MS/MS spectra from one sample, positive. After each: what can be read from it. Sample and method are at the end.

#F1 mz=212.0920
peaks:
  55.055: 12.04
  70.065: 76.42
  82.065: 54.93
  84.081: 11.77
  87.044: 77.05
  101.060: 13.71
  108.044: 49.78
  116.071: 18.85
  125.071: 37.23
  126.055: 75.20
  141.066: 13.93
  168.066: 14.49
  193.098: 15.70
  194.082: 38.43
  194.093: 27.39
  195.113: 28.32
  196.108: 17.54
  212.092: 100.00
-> Likely formula C10H13NO4 ([M+H]+, ion C10H14NO4+). (p = 0.76). Observed at 0.3 min.
Annotated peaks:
  55.055 C4H7+
  70.065 C4H8N+
  82.065 C5H8N+
  84.081 C5H10N+
  87.044 C4H7O2+
  101.060 C5H9O2+
  108.044 C6H6NO+
  116.071 C5H10NO2+
  126.055 C6H8NO2+
  168.066 C8H10NO3+
  194.082 C10H12NO3+
  212.092 C10H14NO4+ precursor
Candidates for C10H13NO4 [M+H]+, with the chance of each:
  4-[2-formyl-5-(hydroxymethyl)pyrrol-1-yl]butanoic acid, O=Cc1ccc(CO)n1CCCC(=O)O: 14%
  none of these: 86%

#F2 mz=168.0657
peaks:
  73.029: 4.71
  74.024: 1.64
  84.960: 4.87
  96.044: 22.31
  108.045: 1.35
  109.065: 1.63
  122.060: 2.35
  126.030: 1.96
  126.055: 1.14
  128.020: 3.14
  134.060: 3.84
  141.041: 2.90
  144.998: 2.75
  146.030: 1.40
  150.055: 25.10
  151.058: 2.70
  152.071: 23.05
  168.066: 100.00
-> The ion is C8H10NO3+. (p = 0.99). Observed at 0.3 min.
Annotated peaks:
  73.029 C3H5O2+
  74.024 C2H4NO2+
  96.044 C5H6NO+
  108.045 C6H6NO+
  109.065 C7H9O+
  122.060 C7H8NO+
  126.055 C6H8NO2+
  150.055 C8H8NO2+
  168.066 C8H10NO3+ precursor

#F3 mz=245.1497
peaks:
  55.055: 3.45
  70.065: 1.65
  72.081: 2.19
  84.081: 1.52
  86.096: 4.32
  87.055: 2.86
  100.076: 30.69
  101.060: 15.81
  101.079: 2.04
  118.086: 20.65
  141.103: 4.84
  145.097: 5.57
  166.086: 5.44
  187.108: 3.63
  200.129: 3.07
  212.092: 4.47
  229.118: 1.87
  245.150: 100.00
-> The ion is C11H21N2O4+. (p = 0.98). Observed at 0.5 min.
Annotated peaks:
  55.055 C4H7+
  70.065 C4H8N+
  72.081 C4H10N+
  84.081 C5H10N+
  86.096 C5H12N+
  87.055 C3H7N2O+
  100.076 C5H10NO+
  101.060 C5H9O2+
  118.086 C5H12NO2+
  141.103 C7H13N2O+
  145.097 C6H13N2O2+
  166.086 C9H12NO2+
  187.108 C8H15N2O3+
  200.129 C10H18NO3+
  229.118 C10H17N2O4+
  245.150 C11H21N2O4+ precursor

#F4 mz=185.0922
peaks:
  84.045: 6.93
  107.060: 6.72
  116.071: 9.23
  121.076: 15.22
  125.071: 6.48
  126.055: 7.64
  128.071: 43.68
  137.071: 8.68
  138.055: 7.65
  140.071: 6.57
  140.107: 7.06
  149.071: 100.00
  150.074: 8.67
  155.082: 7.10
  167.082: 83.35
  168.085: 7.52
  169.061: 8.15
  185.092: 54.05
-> The ion is C8H13N2O3+. (p = 0.99). Observed at 0.4 min.
Annotated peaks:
  84.045 C4H6NO+
  107.060 C6H7N2+
  116.071 C5H10NO2+
  121.076 C7H9N2+
  125.071 C6H9N2O+
  126.055 C6H8NO2+
  128.071 C6H10NO2+
  137.071 C7H9N2O+
  138.055 C7H8NO2+
  140.071 C7H10NO2+
  149.071 C8H9N2O+
  155.082 C7H11N2O2+
  167.082 C8H11N2O2+
  169.061 C7H9N2O3+
  185.092 C8H13N2O3+ precursor

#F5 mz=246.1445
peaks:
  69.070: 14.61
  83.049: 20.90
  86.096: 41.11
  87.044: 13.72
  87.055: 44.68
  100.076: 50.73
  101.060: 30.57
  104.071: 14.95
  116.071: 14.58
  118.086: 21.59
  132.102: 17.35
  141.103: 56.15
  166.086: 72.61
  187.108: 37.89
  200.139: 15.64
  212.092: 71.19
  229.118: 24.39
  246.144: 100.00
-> Likely formula C10H19N3O4 ([M+H]+, ion C10H20N3O4+). (p = 0.97). Observed at 0.6 min.
Annotated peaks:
  69.070 C5H9+
  83.049 C5H7O+
  86.096 C5H12N+
  87.044 C4H7O2+
  87.055 C3H7N2O+
  100.076 C5H10NO+
  101.060 C5H9O2+
  104.071 C4H10NO2+
  116.071 C5H10NO2+
  118.086 C5H12NO2+
  132.102 C6H14NO2+
  141.103 C7H13N2O+
  166.086 C9H12NO2+
  187.108 C8H15N2O3+
  200.139 C9H18N3O2+
  229.118 C10H17N2O4+
  246.144 C10H20N3O4+ precursor
Candidates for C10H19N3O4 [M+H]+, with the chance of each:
  Asparaginyl-Isoleucine, CCC(C)C(NC(=O)C(N)CC(N)=O)C(=O)O: 11%
  Asn-Leu, CC(C)CC(NC(=O)C(N)CC(N)=O)C(=O)O: 5%
  none of these: 84%

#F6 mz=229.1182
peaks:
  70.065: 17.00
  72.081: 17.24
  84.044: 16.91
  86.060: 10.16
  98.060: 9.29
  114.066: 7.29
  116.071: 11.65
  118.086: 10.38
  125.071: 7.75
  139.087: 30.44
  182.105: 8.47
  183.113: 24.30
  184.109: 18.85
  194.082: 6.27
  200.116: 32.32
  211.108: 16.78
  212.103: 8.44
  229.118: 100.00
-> The ion is C10H17N2O4+. (p = 1.00). Observed at 0.3 min.
Annotated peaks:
  70.065 C4H8N+
  72.081 C4H10N+
  84.044 C4H6NO+
  86.060 C4H8NO+
  98.060 C5H8NO+
  116.071 C5H10NO2+
  118.086 C5H12NO2+
  125.071 C6H9N2O+
  139.087 C7H11N2O+
  182.105 C9H14N2O2+•
  183.113 C9H15N2O2+
  194.082 C10H12NO3+
  211.108 C10H15N2O3+
  229.118 C10H17N2O4+ precursor

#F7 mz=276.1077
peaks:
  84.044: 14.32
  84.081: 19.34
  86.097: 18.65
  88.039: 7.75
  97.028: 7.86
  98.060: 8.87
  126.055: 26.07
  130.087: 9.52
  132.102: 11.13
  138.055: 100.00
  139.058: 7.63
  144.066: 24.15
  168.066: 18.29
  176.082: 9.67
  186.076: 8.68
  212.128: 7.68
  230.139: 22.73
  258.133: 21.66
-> The ion is C11H18NO7+. (p = 0.99). Observed at 0.4 min.
Annotated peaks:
  84.044 C4H6NO+
  84.081 C5H10N+
  86.097 C5H12N+
  88.039 C3H6NO2+
  97.028 C5H5O2+
  98.060 C5H8NO+
  126.055 C6H8NO2+
  130.087 C6H12NO2+
  132.102 C6H14NO2+
  138.055 C7H8NO2+
  144.066 C6H10NO3+
  168.066 C8H10NO3+
  186.076 C8H12NO4+
Candidates, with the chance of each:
  CC(O)=NC1C2OCC(O2)C(O)C1OC(C)C(=O)O as [M+H]+: 18%
  N-Acetylmuramic Acid, CC(=O)NC1C(O)OC(CO)C(O)C1OC(C)C(=O)O as [M+H-H2O]+: 16%
  none of these: 66%

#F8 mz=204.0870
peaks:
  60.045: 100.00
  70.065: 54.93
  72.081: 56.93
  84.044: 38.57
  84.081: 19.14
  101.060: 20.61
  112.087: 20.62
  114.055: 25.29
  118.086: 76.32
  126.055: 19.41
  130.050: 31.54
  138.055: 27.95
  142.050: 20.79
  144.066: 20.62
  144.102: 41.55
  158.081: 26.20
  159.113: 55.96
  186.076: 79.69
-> The ion is C8H14NO5+. (p = 1.00). Observed at 0.3 min.
Annotated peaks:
  60.045 C2H6NO+
  70.065 C4H8N+
  72.081 C4H10N+
  84.044 C4H6NO+
  84.081 C5H10N+
  101.060 C5H9O2+
  114.055 C5H8NO2+
  118.086 C5H12NO2+
  126.055 C6H8NO2+
  130.050 C5H8NO3+
  138.055 C7H8NO2+
  142.050 C6H8NO3+
  144.066 C6H10NO3+
  158.081 C7H12NO3+
  186.076 C8H12NO4+

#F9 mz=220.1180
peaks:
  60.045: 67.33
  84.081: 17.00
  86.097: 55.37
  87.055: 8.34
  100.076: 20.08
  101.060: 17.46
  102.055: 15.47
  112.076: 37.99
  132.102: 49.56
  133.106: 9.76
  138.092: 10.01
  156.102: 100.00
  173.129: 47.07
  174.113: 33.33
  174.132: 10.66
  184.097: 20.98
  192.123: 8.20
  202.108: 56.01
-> Likely formula C9H17NO5 ([M+H]+, ion C9H18NO5+). (p = 0.99). Observed at 0.5 min.
Annotated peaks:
  60.045 C2H6NO+
  84.081 C5H10N+
  86.097 C5H12N+
  100.076 C5H10NO+
  101.060 C5H9O2+
  102.055 C4H8NO2+
  112.076 C6H10NO+
  132.102 C6H14NO2+
  138.092 C8H12NO+
  156.102 C8H14NO2+
  174.113 C8H16NO3+
  184.097 C9H14NO3+
  192.123 C8H18NO4+
  202.108 C9H16NO4+

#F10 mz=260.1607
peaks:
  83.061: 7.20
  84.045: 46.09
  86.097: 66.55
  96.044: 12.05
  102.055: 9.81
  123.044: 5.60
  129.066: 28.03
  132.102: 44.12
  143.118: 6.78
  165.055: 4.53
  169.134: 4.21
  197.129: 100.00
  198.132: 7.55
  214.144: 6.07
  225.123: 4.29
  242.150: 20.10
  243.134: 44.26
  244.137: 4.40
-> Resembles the [M+H]+ spectrum of gamma-Glutamylleucine (CC(C)CC(NC(=O)CCC(N)C(=O)O)C(=O)O, m/z 261.1445); the precursor differs by +HN -O. That gives C11H21N3O4 ([M+H]+). The scaffold is a hypothesis. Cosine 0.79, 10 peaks. Observed at 0.6 min.
Annotated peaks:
  83.061 C4H7N2+
  84.045 C4H6NO+
  86.097 C5H12N+
  102.055 C4H8NO2+
  129.066 C5H9N2O2+
  132.102 C6H14NO2+
  169.134 C9H17N2O+
  197.129 C10H17N2O2+
  242.150 C11H20N3O3+
  243.134 C11H19N2O4+

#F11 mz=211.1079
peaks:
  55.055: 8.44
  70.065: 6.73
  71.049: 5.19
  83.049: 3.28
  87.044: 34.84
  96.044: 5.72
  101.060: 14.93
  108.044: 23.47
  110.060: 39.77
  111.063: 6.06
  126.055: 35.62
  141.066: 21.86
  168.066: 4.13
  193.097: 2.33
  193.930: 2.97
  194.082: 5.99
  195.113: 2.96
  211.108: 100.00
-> The ion is C10H15N2O3+. (p = 0.93). Observed at 0.3 min.
Annotated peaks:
  55.055 C4H7+
  70.065 C4H8N+
  71.049 C4H7O+
  83.049 C5H7O+
  87.044 C4H7O2+
  96.044 C5H6NO+
  101.060 C5H9O2+
  108.044 C6H6NO+
  110.060 C6H8NO+
  126.055 C6H8NO2+
  141.066 C6H9N2O2+
  168.066 C8H10NO3+
  193.097 C10H13N2O2+
  194.082 C10H12NO3+
  211.108 C10H15N2O3+ precursor

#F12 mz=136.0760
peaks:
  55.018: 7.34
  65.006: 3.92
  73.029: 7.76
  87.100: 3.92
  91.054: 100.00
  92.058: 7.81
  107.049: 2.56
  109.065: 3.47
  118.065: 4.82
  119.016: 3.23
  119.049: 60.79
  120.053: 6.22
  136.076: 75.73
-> The ion is C8H10NO+. (p = 1.00). Observed at 0.4 min.
Annotated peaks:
  55.018 C3H3O+
  91.054 C7H7+
  118.065 C8H8N+
  119.049 C8H7O+
  136.076 C8H10NO+ precursor

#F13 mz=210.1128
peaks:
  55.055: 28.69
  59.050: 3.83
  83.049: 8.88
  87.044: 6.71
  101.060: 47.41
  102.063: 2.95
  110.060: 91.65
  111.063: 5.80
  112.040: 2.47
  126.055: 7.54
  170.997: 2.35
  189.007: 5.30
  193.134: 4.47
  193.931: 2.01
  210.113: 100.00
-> The ion is C11H16NO3+. (p = 0.99). Observed at 0.5 min.
Annotated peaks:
  55.055 C4H7+
  59.050 C3H7O+
  83.049 C5H7O+
  87.044 C4H7O2+
  101.060 C5H9O2+
  110.060 C6H8NO+
  126.055 C6H8NO2+
  210.113 C11H16NO3+ precursor
Candidates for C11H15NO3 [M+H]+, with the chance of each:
  5-(4-methyl-2-oxo-1-pyridinyl)pentanoic acid, Cc1ccn(CCCCC(=O)O)c(=O)c1: 6%
  5-(3-methyl-2-oxo-1-pyridinyl)pentanoic acid, Cc1cccn(CCCCC(=O)O)c1=O: 4%
  none of these: 90%

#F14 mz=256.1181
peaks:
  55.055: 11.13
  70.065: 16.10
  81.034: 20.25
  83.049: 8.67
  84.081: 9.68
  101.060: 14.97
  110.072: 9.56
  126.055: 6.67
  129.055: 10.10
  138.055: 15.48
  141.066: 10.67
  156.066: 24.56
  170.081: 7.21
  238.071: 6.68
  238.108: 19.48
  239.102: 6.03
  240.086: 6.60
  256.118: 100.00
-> Best ion formula, uncertain: C12H18NO5+. (p = 0.60). Observed at 0.3 min.
Annotated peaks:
  55.055 C4H7+
  70.065 C4H8N+
  81.034 C5H5O+
  83.049 C5H7O+
  84.081 C5H10N+
  101.060 C5H9O2+
  126.055 C6H8NO2+
  129.055 C6H9O3+
  138.055 C7H8NO2+
  156.066 C7H10NO3+
  170.081 C8H12NO3+
  238.108 C12H16NO4+
  240.086 C11H14NO5+
  256.118 C12H18NO5+ precursor

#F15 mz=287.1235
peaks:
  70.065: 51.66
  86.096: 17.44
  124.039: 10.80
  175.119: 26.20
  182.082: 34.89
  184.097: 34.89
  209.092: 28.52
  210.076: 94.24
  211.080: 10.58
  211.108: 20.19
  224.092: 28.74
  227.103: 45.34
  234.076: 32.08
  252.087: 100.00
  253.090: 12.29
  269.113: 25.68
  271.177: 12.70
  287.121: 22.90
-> Best ion formula, uncertain: C12H19N2O6+. (p = 0.54). Observed at 0.4 min.
Annotated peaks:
  70.065 C4H8N+
  86.096 C5H12N+
  124.039 C6H6NO2+
  182.082 C9H12NO3+
  184.097 C9H14NO3+
  209.092 C10H13N2O3+
  210.076 C10H12NO4+
  211.108 C10H15N2O3+
  224.092 C11H14NO4+
  227.103 C10H15N2O4+
  234.076 C12H12NO4+
  252.087 C12H14NO5+
  269.113 C12H17N2O5+
  287.121 C12H19N2O6+ precursor

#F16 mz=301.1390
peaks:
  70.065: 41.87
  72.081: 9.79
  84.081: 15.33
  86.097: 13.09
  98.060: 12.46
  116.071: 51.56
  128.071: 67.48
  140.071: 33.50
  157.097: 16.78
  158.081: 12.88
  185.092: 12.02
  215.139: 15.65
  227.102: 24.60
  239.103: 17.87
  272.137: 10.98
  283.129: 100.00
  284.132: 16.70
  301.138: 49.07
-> Likely formula C13H20N2O6 ([M+H]+, ion C13H21N2O6+). (p = 0.80). Observed at 0.5 min.
Annotated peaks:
  70.065 C4H8N+
  72.081 C4H10N+
  84.081 C5H10N+
  86.097 C5H12N+
  98.060 C5H8NO+
  116.071 C5H10NO2+
  128.071 C6H10NO2+
  140.071 C7H10NO2+
  157.097 C7H13N2O2+
  158.081 C7H12NO3+
  185.092 C8H13N2O3+
  215.139 C10H19N2O3+
  227.102 C10H15N2O4+
  239.103 C11H15N2O4+
  272.137 C12H20N2O5+•
  283.129 C13H19N2O5+
  301.138 C13H21N2O6+ precursor

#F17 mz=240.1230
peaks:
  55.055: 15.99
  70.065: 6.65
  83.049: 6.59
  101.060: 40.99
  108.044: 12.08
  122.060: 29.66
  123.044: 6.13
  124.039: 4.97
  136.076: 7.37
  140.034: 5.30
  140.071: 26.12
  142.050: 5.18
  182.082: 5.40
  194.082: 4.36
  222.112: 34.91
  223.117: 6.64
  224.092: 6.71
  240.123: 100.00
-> The ion is C12H18NO4+. (p = 0.99). Observed at 0.5 min.
Annotated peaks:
  55.055 C4H7+
  70.065 C4H8N+
  83.049 C5H7O+
  101.060 C5H9O2+
  108.044 C6H6NO+
  122.060 C7H8NO+
  123.044 C7H7O2+
  124.039 C6H6NO2+
  136.076 C8H10NO+
  140.034 C6H6NO3+
  140.071 C7H10NO2+
  142.050 C6H8NO3+
  182.082 C9H12NO3+
  194.082 C10H12NO3+
  222.112 C12H16NO3+
  224.092 C11H14NO4+
  240.123 C12H18NO4+ precursor

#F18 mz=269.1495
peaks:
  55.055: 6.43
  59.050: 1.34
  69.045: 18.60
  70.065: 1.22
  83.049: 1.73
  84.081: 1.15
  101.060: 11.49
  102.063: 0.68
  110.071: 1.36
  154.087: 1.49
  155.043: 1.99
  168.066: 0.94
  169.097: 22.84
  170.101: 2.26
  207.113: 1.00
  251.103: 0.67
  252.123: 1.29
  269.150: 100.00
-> The ion is C13H21N2O4+. Another ion of the same compound would help confirm this. (p = 0.94). Observed at 0.5 min.
Annotated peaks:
  55.055 C4H7+
  59.050 C3H7O+
  69.045 C3H5N2+
  70.065 C4H8N+
  83.049 C5H7O+
  84.081 C5H10N+
  101.060 C5H9O2+
  154.087 C8H12NO2+
  168.066 C8H10NO3+
  169.097 C8H13N2O2+
  207.113 C11H15N2O2+
  252.123 C13H18NO4+
  269.150 C13H21N2O4+ precursor

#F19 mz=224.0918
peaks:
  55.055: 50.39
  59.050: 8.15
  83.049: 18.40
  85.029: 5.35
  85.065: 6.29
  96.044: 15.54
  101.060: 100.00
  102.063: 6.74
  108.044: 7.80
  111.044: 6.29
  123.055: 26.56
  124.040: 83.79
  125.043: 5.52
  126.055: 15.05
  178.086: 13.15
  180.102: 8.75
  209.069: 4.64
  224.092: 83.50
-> Likely formula C11H14NO4 ([M]+, ion C11H14NO4+). (p = 0.79). Observed at 0.3 min.
Annotated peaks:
  55.055 C4H7+
  59.050 C3H7O+
  83.049 C5H7O+
  85.029 C4H5O2+
  85.065 C5H9O+
  96.044 C5H6NO+
  101.060 C5H9O2+
  108.044 C6H6NO+
  111.044 C6H7O2+
  124.040 C6H6NO2+
  126.055 C6H8NO2+
  178.086 C10H12NO2+
  180.102 C10H14NO2+
  224.092 C11H14NO4+ precursor
Candidates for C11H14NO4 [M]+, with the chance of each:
  O=C(O)CCCC[n+]1cccc(C(=O)O)c1 (in silico): 16%
  none of these: 84%

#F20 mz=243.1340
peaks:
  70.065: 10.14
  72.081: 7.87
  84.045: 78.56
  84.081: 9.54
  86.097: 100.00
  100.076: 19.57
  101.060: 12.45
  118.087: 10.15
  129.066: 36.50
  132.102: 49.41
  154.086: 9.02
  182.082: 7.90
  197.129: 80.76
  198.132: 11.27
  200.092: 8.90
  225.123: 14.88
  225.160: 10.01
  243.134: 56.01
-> The ion is C11H19N2O4+. (p = 1.00). Observed at 0.6 min.
Annotated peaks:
  70.065 C4H8N+
  72.081 C4H10N+
  84.045 C4H6NO+
  84.081 C5H10N+
  86.097 C5H12N+
  100.076 C5H10NO+
  101.060 C5H9O2+
  118.087 C5H12NO2+
  129.066 C5H9N2O2+
  132.102 C6H14NO2+
  154.086 C8H12NO2+
  182.082 C9H12NO3+
  197.129 C10H17N2O2+
  200.092 C9H14NO4+
  225.123 C11H17N2O3+
  243.134 C11H19N2O4+ precursor

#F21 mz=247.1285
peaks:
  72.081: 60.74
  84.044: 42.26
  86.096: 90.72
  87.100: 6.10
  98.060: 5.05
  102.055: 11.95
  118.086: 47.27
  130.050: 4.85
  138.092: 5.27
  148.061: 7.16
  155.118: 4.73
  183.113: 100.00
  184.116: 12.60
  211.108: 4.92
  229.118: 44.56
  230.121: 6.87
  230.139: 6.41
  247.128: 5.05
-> Likely formula C10H18N2O5 ([M+H]+, ion C10H19N2O5+). Class: Carboxylic acids and derivatives. (p = 1.00). Observed at 0.4 min.
Annotated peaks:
  72.081 C4H10N+
  84.044 C4H6NO+
  86.096 C5H12N+
  98.060 C5H8NO+
  102.055 C4H8NO2+
  118.086 C5H12NO2+
  130.050 C5H8NO3+
  138.092 C8H12NO+
  148.061 C5H10NO4+
  155.118 C8H15N2O+
  183.113 C9H15N2O2+
  211.108 C10H15N2O3+
  229.118 C10H17N2O4+
  247.128 C10H19N2O5+ precursor
Candidates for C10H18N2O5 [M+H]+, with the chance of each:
  H-glu-val-oh, CC(C)C(NC(=O)C(N)CCC(=O)O)C(=O)O: 49%
  gamma-glutamylvaline, CC(C)C(NC(=O)CCC(N)C(=O)O)C(=O)O: 9%
  none of these: 42%

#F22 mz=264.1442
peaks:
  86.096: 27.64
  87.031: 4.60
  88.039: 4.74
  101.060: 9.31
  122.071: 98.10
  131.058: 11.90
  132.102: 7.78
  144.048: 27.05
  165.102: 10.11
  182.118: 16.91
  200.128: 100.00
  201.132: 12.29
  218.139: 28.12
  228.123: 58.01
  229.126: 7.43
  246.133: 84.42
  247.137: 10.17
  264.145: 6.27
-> Likely formula C11H21NO6 ([M+H]+, ion C11H22NO6+). (p = 0.99). Observed at 0.4 min.
Annotated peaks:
  86.096 C5H12N+
  88.039 C3H6NO2+
  101.060 C5H9O2+
  132.102 C6H14NO2+
  182.118 C10H16NO2+
  200.128 C10H18NO3+
  218.139 C10H20NO4+
  228.123 C11H18NO4+
  246.133 C11H20NO5+
  264.145 C11H22NO6+ precursor

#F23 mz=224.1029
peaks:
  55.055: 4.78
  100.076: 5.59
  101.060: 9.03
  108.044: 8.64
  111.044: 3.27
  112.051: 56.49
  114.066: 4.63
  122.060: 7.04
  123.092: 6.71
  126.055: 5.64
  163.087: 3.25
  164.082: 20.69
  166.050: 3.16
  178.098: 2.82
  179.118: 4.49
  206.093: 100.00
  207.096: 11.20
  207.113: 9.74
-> Likely formula C10H13N3O3 ([M+H]+, ion C10H14N3O3+). (p = 0.81). Observed at 0.4 min.
Annotated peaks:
  55.055 C4H7+
  100.076 C5H10NO+
  101.060 C5H9O2+
  108.044 C6H6NO+
  112.051 C4H6N3O+
  114.066 C4H8N3O+
  122.060 C7H8NO+
  123.092 C7H11N2+
  126.055 C6H8NO2+
  164.082 C8H10N3O+
  206.093 C10H12N3O2+

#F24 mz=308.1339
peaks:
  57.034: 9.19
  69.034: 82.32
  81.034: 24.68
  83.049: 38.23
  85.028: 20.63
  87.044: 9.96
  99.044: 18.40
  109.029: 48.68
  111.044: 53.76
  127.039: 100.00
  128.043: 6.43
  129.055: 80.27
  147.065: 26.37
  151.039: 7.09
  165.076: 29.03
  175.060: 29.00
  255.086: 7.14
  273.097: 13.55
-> Likely formula C12H18O8 ([M+NH4]+, ion C12H22NO8+). (p = 0.99). Observed at 0.4 min.
Annotated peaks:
  57.034 C3H5O+
  69.034 C4H5O+
  81.034 C5H5O+
  83.049 C5H7O+
  85.028 C4H5O2+
  87.044 C4H7O2+
  99.044 C5H7O2+
  109.029 C6H5O2+
  111.044 C6H7O2+
  127.039 C6H7O3+
  129.055 C6H9O3+
  147.065 C6H11O4+
  151.039 C8H7O3+
  165.076 C6H13O5+
  175.060 C7H11O5+
  255.086 C12H15O6+
  273.097 C12H17O7+

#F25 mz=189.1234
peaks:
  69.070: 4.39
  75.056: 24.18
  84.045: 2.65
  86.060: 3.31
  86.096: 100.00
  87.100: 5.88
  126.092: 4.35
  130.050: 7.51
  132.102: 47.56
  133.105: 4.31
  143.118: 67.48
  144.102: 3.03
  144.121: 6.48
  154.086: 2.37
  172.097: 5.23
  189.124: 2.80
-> Likely formula C8H16N2O3 ([M+H]+, ion C8H17N2O3+). (p = 0.95). Observed at 0.5 min.
Annotated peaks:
  69.070 C5H9+
  75.056 C2H7N2O+
  86.096 C5H12N+
  126.092 C7H12NO+
  130.050 C5H8NO3+
  132.102 C6H14NO2+
  143.118 C7H15N2O+
  172.097 C8H14NO3+
  189.124 C8H17N2O3+ precursor
Candidates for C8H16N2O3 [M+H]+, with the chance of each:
  Gly-Ile, CCC(C)C(NC(=O)CN)C(=O)O: 15%
  Gly-Leu, CC(C)CC(NC(=O)CN)C(=O)O: 12%
  none of these: 73%

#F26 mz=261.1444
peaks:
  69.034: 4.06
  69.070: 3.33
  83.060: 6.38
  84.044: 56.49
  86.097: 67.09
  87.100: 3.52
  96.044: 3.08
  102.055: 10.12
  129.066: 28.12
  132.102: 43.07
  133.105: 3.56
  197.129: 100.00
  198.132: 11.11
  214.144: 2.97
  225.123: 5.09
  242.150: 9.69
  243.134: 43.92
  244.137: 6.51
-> Likely formula C11H20N2O5 ([M+H]+, ion C11H21N2O5+). (p = 0.99). Observed at 0.6 min.
Annotated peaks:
  69.034 C4H5O+
  83.060 C4H7N2+
  84.044 C4H6NO+
  86.097 C5H12N+
  102.055 C4H8NO2+
  129.066 C5H9N2O2+
  132.102 C6H14NO2+
  197.129 C10H17N2O2+
  225.123 C11H17N2O3+
  243.134 C11H19N2O4+
Candidates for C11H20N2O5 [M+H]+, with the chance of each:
  glutamylisoleucine, CCC(C)C(NC(=O)C(N)CCC(=O)O)C(=O)O: 43%
  Glu-Leu, CC(C)CC(NC(=O)C(N)CCC(=O)O)C(=O)O: 3%
  gamma-Glu-Ile, CCC(C)C(NC(=O)CCC(N)C(=O)O)C(=O)O: 3%
  none of these: 51%

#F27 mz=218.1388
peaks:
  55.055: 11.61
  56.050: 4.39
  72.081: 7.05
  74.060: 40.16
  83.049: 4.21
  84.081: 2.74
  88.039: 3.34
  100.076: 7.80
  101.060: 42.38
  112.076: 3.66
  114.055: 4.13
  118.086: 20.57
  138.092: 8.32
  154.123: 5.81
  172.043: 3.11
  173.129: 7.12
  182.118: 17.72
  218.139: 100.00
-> The ion is C10H20NO4+. (p = 1.00). Observed at 0.4 min.
Annotated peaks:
  55.055 C4H7+
  56.050 C3H6N+
  72.081 C4H10N+
  74.060 C3H8NO+
  83.049 C5H7O+
  84.081 C5H10N+
  88.039 C3H6NO2+
  100.076 C5H10NO+
  101.060 C5H9O2+
  112.076 C6H10NO+
  114.055 C5H8NO2+
  118.086 C5H12NO2+
  138.092 C8H12NO+
  154.123 C9H16NO+
  182.118 C10H16NO2+
  218.139 C10H20NO4+ precursor

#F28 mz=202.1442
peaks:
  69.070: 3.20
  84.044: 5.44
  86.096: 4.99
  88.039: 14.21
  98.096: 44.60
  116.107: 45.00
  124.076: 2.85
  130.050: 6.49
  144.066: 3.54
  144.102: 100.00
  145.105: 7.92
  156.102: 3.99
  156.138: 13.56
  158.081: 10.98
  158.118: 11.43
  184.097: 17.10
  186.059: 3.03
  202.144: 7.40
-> Likely formula C10H19NO3 ([M+H]+, ion C10H20NO3+). Class: Carboxylic acids and derivatives. (p = 0.98). Observed at 0.5 min.
Annotated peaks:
  84.044 C4H6NO+
  86.096 C5H12N+
  88.039 C3H6NO2+
  98.096 C6H12N+
  116.107 C6H14NO+
  130.050 C5H8NO3+
  144.102 C7H14NO2+
  156.138 C9H18NO+
  158.081 C7H12NO3+
  158.118 C8H16NO2+
  202.144 C10H20NO3+ precursor
Candidates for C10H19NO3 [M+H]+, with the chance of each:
  CCC(C)C(NCCC(C)=O)C(=O)O (in silico): 5%
  CC(=O)CC(C)NC(C(=O)O)C(C)C: 5%
  CC(=O)CCNC(CC(C)C)C(=O)O (in silico): 4%
  none of these: 86%

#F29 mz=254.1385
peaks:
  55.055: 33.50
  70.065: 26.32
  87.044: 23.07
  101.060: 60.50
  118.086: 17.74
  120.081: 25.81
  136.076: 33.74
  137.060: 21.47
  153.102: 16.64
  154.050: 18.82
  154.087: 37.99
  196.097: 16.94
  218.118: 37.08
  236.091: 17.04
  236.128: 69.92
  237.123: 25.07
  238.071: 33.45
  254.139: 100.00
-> Likely formula C13H19NO4 ([M+H]+, ion C13H20NO4+). (p = 0.77). Observed at 0.5 min.
Annotated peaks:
  55.055 C4H7+
  70.065 C4H8N+
  87.044 C4H7O2+
  101.060 C5H9O2+
  118.086 C5H12NO2+
  120.081 C8H10N+
  136.076 C8H10NO+
  137.060 C8H9O2+
  154.050 C7H8NO3+
  154.087 C8H12NO2+
  196.097 C10H14NO3+
  218.118 C13H16NO2+
  236.128 C13H18NO3+
  254.139 C13H20NO4+ precursor

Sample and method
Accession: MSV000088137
